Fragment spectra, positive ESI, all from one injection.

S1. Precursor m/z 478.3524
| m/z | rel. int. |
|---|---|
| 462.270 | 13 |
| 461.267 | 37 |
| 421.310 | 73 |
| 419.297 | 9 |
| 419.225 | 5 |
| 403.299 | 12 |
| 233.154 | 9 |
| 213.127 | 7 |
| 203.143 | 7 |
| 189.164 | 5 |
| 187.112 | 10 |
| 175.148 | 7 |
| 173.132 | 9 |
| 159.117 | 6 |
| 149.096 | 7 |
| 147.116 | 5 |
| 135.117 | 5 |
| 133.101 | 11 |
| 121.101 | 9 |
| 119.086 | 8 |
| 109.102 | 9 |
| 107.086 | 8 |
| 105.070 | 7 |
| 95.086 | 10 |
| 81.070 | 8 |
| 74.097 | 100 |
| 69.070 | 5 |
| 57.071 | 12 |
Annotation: Ion formula C28H48NO5+; adduct and structure open. Eluted at 10.1 min.
Annotated peaks: 233.154: C15H21O2+; 213.127: C15H17O+; 203.143: C14H19O+; 189.164: C14H21+; 187.112: C13H15O+; 175.148: C13H19+; 173.132: C13H17+; 159.117: C12H15+; 149.096: C10H13O+; 147.116: C11H15+; 135.117: C10H15+; 133.101: C10H13+; 121.101: C9H13+; 119.086: C9H11+; 109.102: C8H13+; 107.086: C8H11+; 105.070: C8H9+; 95.086: C7H11+; 81.070: C6H9+; 69.070: C5H9+; 57.071: C4H9+

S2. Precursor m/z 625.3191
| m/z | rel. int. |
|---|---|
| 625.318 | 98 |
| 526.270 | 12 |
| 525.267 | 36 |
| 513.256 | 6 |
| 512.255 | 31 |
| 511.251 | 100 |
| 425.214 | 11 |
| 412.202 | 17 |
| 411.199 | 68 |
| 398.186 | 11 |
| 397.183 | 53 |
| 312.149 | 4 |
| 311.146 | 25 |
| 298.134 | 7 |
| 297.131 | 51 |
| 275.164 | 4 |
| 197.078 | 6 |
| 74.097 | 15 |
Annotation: Ion C30H50NaO12+, likely [M+Na]+ of C30H50O12; structure open. Another ion of the same compound would help confirm this. Eluted at 10.1 min.
Annotated peaks: 625.318: C30H50NaO12+ (precursor); 525.267: C25H42NaO10+; 511.251: C24H40NaO10+; 425.214: C20H34NaO8+; 411.199: C19H32NaO8+; 397.183: C18H30NaO8+; 311.146: C14H24NaO6+; 297.131: C13H22NaO6+; 197.078: C8H14NaO4+

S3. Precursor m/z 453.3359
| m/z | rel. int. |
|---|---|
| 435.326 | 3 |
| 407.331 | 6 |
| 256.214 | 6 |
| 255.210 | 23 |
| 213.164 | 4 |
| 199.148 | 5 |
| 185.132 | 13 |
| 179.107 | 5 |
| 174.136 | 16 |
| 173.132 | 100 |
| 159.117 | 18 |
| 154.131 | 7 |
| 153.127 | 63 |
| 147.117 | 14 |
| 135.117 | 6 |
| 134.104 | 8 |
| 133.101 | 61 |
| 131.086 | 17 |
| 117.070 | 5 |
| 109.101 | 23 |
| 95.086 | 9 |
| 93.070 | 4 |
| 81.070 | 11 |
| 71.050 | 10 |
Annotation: Ion formula C30H45O3+; adduct and structure open. Eluted at 10.1 min.
Annotated peaks: 407.331: C29H43O+ loss of CH2O2; 255.210: C19H27+; 213.164: C16H21+; 199.148: C15H19+; 185.132: C14H17+; 179.107: C11H15O2+; 173.132: C13H17+; 159.117: C12H15+; 153.127: C10H17O+; 147.117: C11H15+; 135.117: C10H15+; 133.101: C10H13+; 131.086: C10H11+; 117.070: C9H9+; 109.101: C8H13+; 95.086: C7H11+; 81.070: C6H9+; 71.050: C4H7O+

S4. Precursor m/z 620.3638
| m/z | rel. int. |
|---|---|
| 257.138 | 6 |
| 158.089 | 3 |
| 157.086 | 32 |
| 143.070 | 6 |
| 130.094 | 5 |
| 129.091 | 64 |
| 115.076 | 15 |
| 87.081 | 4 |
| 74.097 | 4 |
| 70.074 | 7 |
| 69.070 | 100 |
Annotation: Ion C30H54NO12+, likely [M+NH4]+ of C30H50O12; structure open. Eluted at 10.1 min.
Annotated peaks: 257.138: C13H21O5+; 157.086: C8H13O3+; 143.070: C7H11O3+; 129.091: C7H13O2+; 115.076: C6H11O2+; 69.070: C5H9+
Ranked candidates for C30H50O12 [M+NH4]+: CCC(C)C(OC(=O)C(OC(C)=O)C(C)C)C(=O)OC(C(=O)OC(C(=O)OC(C(=O)O)C(C)C)C(C)CC)C(C)CC (in silico): 12%; other: 88%

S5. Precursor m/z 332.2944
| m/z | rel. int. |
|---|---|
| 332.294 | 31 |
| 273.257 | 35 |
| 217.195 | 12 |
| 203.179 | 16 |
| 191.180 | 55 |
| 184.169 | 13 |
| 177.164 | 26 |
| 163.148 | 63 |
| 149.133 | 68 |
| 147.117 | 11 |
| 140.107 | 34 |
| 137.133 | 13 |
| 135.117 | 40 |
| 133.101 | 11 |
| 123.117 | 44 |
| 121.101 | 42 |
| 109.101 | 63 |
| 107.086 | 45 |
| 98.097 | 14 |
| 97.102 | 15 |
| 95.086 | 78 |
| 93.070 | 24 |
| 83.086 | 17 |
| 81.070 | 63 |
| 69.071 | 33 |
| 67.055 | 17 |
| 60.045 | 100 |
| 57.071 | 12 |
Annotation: Ion formula C22H38NO+; adduct and structure open. Eluted at 10.1 min.
Annotated peaks: 332.294: C22H38NO+ (precursor); 273.257: C20H33+ loss of C2H5NO; 217.195: C16H25+; 203.179: C15H23+; 191.180: C14H23+; 184.169: C11H22NO+; 177.164: C13H21+; 163.148: C12H19+; 149.133: C11H17+; 147.117: C11H15+; 140.107: C8H14NO+; 137.133: C10H17+; 135.117: C10H15+; 133.101: C10H13+; 123.117: C9H15+; 121.101: C9H13+; 109.101: C8H13+; 107.086: C8H11+; 98.097: C6H12N+; 97.102: C7H13+; 95.086: C7H11+; 93.070: C7H9+; 83.086: C6H11+; 81.070: C6H9+; 69.071: C5H9+; 67.055: C5H7+; 60.045: C2H6NO+; 57.071: C4H9+

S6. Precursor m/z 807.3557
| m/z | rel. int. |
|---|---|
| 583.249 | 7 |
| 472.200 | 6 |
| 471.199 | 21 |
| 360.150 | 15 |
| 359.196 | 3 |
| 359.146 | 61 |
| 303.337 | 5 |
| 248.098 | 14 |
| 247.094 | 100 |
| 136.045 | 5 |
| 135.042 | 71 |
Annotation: No annotation. Eluted at 10.1 min.

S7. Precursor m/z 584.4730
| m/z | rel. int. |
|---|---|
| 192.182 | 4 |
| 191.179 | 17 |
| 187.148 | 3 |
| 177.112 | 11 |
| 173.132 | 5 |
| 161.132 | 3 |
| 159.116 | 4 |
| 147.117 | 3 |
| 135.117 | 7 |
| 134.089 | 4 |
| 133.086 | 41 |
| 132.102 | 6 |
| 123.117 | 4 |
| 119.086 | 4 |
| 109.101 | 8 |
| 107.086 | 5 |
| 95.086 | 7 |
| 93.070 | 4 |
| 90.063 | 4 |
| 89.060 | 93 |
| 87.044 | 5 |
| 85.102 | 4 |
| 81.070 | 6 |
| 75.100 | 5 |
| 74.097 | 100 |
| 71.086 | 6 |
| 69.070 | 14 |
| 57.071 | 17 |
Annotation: Ion formula C30H66NO9+; adduct and structure open. Likely class: Organooxygen compounds. Eluted at 10.2 min.
Annotated peaks: 191.179: C14H23+; 177.112: C8H17O4+; 173.132: C13H17+; 135.117: C10H15+; 133.086: C6H13O3+; 123.117: C9H15+; 119.086: C9H11+; 109.101: C8H13+; 107.086: C8H11+; 95.086: C7H11+; 89.060: C4H9O2+; 87.044: C4H7O2+; 81.070: C6H9+; 71.086: C5H11+; 69.070: C5H9+; 57.071: C4H9+

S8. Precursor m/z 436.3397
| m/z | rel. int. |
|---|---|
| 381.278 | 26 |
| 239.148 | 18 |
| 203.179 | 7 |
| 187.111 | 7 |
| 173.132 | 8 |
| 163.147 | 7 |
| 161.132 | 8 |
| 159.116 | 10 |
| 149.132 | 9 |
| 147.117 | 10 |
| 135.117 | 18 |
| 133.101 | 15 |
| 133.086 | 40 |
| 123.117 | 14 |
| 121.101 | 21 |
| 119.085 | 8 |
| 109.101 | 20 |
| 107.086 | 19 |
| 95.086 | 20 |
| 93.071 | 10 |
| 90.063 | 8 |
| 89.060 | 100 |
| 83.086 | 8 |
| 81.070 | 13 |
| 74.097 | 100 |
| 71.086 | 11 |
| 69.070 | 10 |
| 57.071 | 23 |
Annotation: Ion formula C24H47NNaO4+; adduct and structure open. Another ion of the same compound would help confirm this. Eluted at 10.2 min.
Annotated peaks: 203.179: C15H23+; 163.147: C12H19+; 161.132: C12H17+; 159.116: C12H15+; 149.132: C11H17+; 147.117: C11H15+; 135.117: C10H15+; 133.101: C10H13+; 123.117: C9H15+; 121.101: C9H13+; 119.085: C9H11+; 109.101: C8H13+; 107.086: C8H11+; 95.086: C7H11+; 93.071: C7H9+; 83.086: C6H11+; 81.070: C6H9+; 74.097: C4H12N+; 71.086: C5H11+; 69.070: C5H9+; 57.071: C4H9+

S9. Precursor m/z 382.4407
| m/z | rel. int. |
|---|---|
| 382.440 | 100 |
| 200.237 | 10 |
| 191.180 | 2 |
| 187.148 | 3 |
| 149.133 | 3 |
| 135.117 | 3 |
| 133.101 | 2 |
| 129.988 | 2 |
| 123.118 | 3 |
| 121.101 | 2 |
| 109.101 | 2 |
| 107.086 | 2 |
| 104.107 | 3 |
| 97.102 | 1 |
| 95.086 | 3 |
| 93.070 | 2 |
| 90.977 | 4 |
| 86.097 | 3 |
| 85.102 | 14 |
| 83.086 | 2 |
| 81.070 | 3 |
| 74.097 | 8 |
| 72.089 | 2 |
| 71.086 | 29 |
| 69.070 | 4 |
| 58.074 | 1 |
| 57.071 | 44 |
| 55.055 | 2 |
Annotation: Ion formula C26H56N+; adduct and structure open. Likely class: Organonitrogen compounds. Eluted at 10.2 min.
Annotated peaks: 382.440: C26H56N+ (precursor); 200.237: C13H30N+; 86.097: C5H12N+; 85.102: C6H13+; 74.097: C4H12N+; 71.086: C5H11+; 69.070: C5H9+; 57.071: C4H9+

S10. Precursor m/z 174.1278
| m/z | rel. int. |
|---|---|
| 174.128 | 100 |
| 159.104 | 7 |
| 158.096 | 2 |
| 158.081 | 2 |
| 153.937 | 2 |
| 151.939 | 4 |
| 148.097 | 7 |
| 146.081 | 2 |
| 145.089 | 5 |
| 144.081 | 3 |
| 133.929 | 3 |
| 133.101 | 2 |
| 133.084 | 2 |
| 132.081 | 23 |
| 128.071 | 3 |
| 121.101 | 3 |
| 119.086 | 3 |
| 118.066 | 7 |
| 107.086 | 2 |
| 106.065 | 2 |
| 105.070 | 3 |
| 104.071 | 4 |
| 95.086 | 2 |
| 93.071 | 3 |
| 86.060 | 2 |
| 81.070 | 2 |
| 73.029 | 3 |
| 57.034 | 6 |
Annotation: Ion C12H16N+, likely [M+H]+ of C12H15N; structure open. Eluted at 10.3 min.
Annotated peaks: 174.128: C12H16N+ (precursor); 159.104: C11H13N+•; 145.089: C10H11N+•; 144.081: C10H10N+ loss of C2H6; 133.101: C10H13+ loss of C2H3N; 132.081: C9H10N+ loss of C3H6; 121.101: C9H13+ loss of C3H3N; 119.086: C9H11+ loss of C3H5N; 118.066: C8H8N+ loss of C4H8; 107.086: C8H11+ loss of C4H5N; 106.065: C7H8N+ loss of C5H8; 105.070: C8H9+ loss of C4H7N; 95.086: C7H11+ loss of C5H5N; 93.071: C7H9+ loss of C5H7N; 81.070: C6H9+ loss of C6H7N
Ranked candidates for C12H15N [M+H]+: 2,2,4-Trimethyl-1,2-dihydroquinoline, CC1=CC(C)(C)Nc2ccccc21: 10%; other: 90%

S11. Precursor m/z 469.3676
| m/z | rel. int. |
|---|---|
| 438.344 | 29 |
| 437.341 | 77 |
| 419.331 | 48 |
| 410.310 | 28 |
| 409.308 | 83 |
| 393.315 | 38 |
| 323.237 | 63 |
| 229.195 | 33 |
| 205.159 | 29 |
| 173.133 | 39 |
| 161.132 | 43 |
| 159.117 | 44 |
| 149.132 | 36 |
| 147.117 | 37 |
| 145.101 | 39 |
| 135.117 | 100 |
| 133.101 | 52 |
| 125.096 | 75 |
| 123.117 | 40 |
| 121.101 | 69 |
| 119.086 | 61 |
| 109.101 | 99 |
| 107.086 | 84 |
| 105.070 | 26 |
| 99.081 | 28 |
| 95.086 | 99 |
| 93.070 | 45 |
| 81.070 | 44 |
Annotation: Ion formula C31H49O3+; adduct and structure open. Eluted at 10.5 min.
Annotated peaks: 437.341: C30H45O2+ loss of CH4O; 419.331: C30H43O+ loss of CH6O2; 393.315: C28H41O+ loss of C3H8O2; 323.237: C23H31O+; 229.195: C17H25+; 205.159: C14H21O+; 173.133: C13H17+; 161.132: C12H17+; 159.117: C12H15+; 149.132: C11H17+; 147.117: C11H15+; 145.101: C11H13+; 135.117: C10H15+; 133.101: C10H13+; 125.096: C8H13O+; 123.117: C9H15+; 121.101: C9H13+; 119.086: C9H11+; 109.101: C8H13+; 107.086: C8H11+; 105.070: C8H9+; 99.081: C6H11O+; 95.086: C7H11+; 93.070: C7H9+; 81.070: C6H9+

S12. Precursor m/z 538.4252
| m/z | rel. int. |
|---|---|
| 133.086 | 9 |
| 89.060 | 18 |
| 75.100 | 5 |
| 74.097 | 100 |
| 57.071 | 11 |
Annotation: Ion formula C35H56NO3+; adduct and structure open. Eluted at 10.6 min.
Annotated peaks: 57.071: C4H9+

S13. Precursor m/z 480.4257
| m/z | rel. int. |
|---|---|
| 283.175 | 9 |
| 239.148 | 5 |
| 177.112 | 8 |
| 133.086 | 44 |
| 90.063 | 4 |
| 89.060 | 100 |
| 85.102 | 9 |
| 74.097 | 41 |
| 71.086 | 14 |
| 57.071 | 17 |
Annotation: Ion formula C26H58NO6+; adduct and structure open. Likely class: Organooxygen compounds. Eluted at 10.6 min.
Annotated peaks: 85.102: C6H13+; 71.086: C5H11+; 57.071: C4H9+

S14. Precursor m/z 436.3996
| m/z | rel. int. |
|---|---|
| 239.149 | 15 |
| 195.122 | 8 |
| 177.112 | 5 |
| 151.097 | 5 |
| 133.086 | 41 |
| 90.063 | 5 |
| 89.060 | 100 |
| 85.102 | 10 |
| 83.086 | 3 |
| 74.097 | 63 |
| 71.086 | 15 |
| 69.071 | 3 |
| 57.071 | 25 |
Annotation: Ion formula C24H54NO5+; adduct and structure open. Likely class: Organooxygen compounds. Eluted at 10.6 min.
Annotated peaks: 195.122: C8H19O5+; 151.097: C6H15O4+; 85.102: C6H13+; 71.086: C5H11+; 57.071: C4H9+

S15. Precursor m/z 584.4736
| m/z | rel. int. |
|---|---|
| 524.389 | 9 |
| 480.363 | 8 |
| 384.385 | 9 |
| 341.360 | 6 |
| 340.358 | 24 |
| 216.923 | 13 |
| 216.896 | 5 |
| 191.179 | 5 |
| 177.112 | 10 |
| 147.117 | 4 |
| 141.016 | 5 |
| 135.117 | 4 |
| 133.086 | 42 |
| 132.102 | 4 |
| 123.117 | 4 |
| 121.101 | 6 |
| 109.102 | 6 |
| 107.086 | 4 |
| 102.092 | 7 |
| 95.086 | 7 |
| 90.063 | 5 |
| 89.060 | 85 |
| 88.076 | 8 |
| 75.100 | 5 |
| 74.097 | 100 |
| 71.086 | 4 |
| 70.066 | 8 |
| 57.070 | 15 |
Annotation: Ion formula C30H66NO9+; adduct and structure open. Likely class: Organooxygen compounds. Eluted at 10.7 min.
Annotated peaks: 191.179: C14H23+; 177.112: C8H17O4+; 147.117: C11H15+; 135.117: C10H15+; 133.086: C6H13O3+; 121.101: C9H13+; 109.102: C8H13+; 107.086: C8H11+; 95.086: C7H11+; 89.060: C4H9O2+; 57.070: C4H9+

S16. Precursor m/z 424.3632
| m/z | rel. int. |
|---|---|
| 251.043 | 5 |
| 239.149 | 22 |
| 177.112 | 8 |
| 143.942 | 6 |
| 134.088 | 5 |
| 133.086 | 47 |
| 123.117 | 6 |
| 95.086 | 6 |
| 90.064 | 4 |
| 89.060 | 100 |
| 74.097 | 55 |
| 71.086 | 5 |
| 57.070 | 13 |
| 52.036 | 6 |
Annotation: Ion formula C22H50NO6+; adduct and structure open. Likely class: Organooxygen compounds. Eluted at 10.8 min.
Annotated peaks: 239.149: C10H23O6+; 123.117: C9H15+; 95.086: C7H11+; 71.086: C5H11+; 57.070: C4H9+

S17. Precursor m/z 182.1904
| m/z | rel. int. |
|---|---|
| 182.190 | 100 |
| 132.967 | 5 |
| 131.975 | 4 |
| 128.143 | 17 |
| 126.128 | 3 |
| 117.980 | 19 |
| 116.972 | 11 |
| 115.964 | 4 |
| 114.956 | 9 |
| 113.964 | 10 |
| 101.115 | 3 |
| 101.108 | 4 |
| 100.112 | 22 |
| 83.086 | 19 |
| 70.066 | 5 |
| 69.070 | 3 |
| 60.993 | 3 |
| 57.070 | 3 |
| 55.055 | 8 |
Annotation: Ion formula C12H24N+; adduct and structure open. Likely class: Organonitrogen compounds. Eluted at 10.8 min.
Annotated peaks: 182.190: C12H24N+ (precursor); 128.143: C8H18N+ loss of C4H6; 126.128: C8H16N+ loss of C4H8; 100.112: C6H14N+ loss of C6H10; 83.086: C6H11+ loss of C6H13N; 70.066: C4H8N+; 69.070: C5H9+; 57.070: C4H9+; 55.055: C4H7+

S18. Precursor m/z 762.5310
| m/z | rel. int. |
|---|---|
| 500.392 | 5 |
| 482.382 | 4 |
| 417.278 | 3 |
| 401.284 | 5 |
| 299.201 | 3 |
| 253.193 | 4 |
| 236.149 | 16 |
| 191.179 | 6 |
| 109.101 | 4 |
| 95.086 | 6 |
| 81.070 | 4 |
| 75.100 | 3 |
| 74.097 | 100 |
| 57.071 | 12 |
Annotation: DGTS or DGTA betaine lipid; DGTS 37:10; C47H71NO7; [M+H]+. Only the total of carbons and double bonds is known. Eluted at 10.9 min.
Annotated peaks: 401.284: C29H37O+; 236.149: C10H22NO5+; 191.179: C14H23+; 95.086: C7H11+; 74.097: C4H12N+; 57.071: C4H9+

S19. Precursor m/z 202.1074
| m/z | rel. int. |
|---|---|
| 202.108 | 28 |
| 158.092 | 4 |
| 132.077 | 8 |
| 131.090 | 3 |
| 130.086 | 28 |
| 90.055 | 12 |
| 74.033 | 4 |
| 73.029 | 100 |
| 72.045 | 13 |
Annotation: Ion formula C9H16NO4+; adduct and structure open. Eluted at 11.1 min.
Annotated peaks: 202.108: C9H16NO4+ (precursor); 130.086: C6H12NO2+ loss of C3H4O2; 90.055: C3H8NO2+; 73.029: C3H5O2+; 72.045: C3H6NO+

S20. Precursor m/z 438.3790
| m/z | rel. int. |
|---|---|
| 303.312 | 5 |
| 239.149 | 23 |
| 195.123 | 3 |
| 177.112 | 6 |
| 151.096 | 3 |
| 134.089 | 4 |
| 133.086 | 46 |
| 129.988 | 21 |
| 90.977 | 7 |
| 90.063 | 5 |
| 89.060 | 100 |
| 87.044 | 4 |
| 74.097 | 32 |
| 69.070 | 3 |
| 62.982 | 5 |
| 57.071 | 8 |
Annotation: Ion formula C23H52NO6+; adduct and structure open. Likely class: Organooxygen compounds. Eluted at 11.2 min.
Annotated peaks: 239.149: C10H23O6+; 57.071: C4H9+

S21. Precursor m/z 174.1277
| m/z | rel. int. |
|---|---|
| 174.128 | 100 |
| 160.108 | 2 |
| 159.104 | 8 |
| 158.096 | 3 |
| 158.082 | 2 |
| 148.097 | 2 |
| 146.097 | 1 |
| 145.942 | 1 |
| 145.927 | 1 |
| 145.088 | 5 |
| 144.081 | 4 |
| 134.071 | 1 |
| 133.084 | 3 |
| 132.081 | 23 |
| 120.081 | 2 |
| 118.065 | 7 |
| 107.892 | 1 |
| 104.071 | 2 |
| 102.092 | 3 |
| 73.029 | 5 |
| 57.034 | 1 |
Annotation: Ion C12H16N+, likely [M+H]+ of C12H15N; structure open. Eluted at 11.3 min.
Annotated peaks: 174.128: C12H16N+ (precursor); 159.104: C11H13N+•; 158.096: C11H12N+ loss of CH4; 146.097: C10H12N+ loss of C2H4; 145.088: C10H11N+•; 144.081: C10H10N+ loss of C2H6; 132.081: C9H10N+ loss of C3H6; 120.081: C8H10N+ loss of C4H6; 118.065: C8H8N+ loss of C4H8
Ranked candidates for C12H15N [M+H]+: 2,2,4-Trimethyl-1,2-dihydroquinoline, CC1=CC(C)(C)Nc2ccccc21: 29%; other: 71%

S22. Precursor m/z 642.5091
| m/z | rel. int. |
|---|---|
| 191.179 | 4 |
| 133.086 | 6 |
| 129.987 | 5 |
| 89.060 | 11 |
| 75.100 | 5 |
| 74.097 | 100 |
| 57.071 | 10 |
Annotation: Ion formula C40H68NO5+; adduct and structure open. Eluted at 11.3 min.
Annotated peaks: 191.179: C14H23+; 57.071: C4H9+

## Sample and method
Source given for the study: environmental samples
Mass spectrometer: Q Exactive HF
Preparation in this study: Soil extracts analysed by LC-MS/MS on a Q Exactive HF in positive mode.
This injection: material: forest soil; setting: forest; method: positive mode LC-MS/MS, Q Exactive HF
Project: Tuebingen Forest Soil Meta-Metabolome
Tags: Soil, Meta-Metabolome
Repository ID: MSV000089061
